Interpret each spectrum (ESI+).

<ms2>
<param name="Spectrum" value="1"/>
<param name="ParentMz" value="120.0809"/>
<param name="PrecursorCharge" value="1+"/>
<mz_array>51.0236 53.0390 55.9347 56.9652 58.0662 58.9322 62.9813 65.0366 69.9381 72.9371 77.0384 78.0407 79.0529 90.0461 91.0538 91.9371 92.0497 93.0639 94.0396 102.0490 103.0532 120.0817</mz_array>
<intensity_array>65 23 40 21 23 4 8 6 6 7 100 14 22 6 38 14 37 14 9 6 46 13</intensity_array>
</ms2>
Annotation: The ion is C8H10N+.
Fragment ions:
- 51.0236 C4H3+ (C4H7N lost)
- 53.0390 C4H5+ (C4H5N lost)
- 77.0384 C6H5+ (C2H5N lost)
- 91.0538 C7H7+ (CH3N lost)
- 92.0497 C6H6N+ (C2H4 lost)
- 103.0532 C8H7+ (NH3 lost)
- 120.0817 C8H10N+ (precursor)

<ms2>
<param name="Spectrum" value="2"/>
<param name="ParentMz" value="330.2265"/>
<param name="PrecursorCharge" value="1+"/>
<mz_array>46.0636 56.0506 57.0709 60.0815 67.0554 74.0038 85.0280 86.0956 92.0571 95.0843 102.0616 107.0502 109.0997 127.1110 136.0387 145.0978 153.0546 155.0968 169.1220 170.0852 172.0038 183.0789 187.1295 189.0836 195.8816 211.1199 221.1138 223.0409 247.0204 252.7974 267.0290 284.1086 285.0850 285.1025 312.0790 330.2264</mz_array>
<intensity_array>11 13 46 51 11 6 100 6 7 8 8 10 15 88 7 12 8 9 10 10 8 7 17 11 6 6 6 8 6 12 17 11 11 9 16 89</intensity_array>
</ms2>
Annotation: [M+H]+ of CAR 10:1;O, C17H31NO5 (rule-based lipid annotation).
Fragment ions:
- 60.0815 C3H10N+
- 85.0280 C4H5O2+
- 86.0956 C5H12N+
- 127.1110 C8H15O+
- 136.0387 C7H6NO2+ (C10H26O3 lost)
- 153.0546 C8H9O3+ (C9H23NO2 lost)
- 169.1220 C10H17O2+ (C7H15NO3 lost)
- 330.2264 C17H32NO5+ (precursor)

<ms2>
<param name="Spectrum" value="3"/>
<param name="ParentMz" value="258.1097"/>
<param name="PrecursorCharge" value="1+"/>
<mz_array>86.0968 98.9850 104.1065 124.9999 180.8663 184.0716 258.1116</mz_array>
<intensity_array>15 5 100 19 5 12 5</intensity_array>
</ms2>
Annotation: Putatively Glycero-3-phosphocholine (C8H20NO6P, [M+H]+): C[N+](C)(C)CCOP(=O)([O-])OCC(O)CO.
Fragment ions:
- 86.0968 C5H12N+ (C3H9O6P lost)
- 104.1065 C5H14NO+ (C3H7O5P lost)
- 124.9999 C2H6O4P+ (C6H15NO2 lost)
- 258.1116 C8H21NO6P+ (precursor)

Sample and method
Organism or sample type: Homo sapiens
MS platform: 6545 Q-TOF LC/MS
Dataset: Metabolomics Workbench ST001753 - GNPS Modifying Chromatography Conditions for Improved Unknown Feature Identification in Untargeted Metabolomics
Keywords: GNPS
Repository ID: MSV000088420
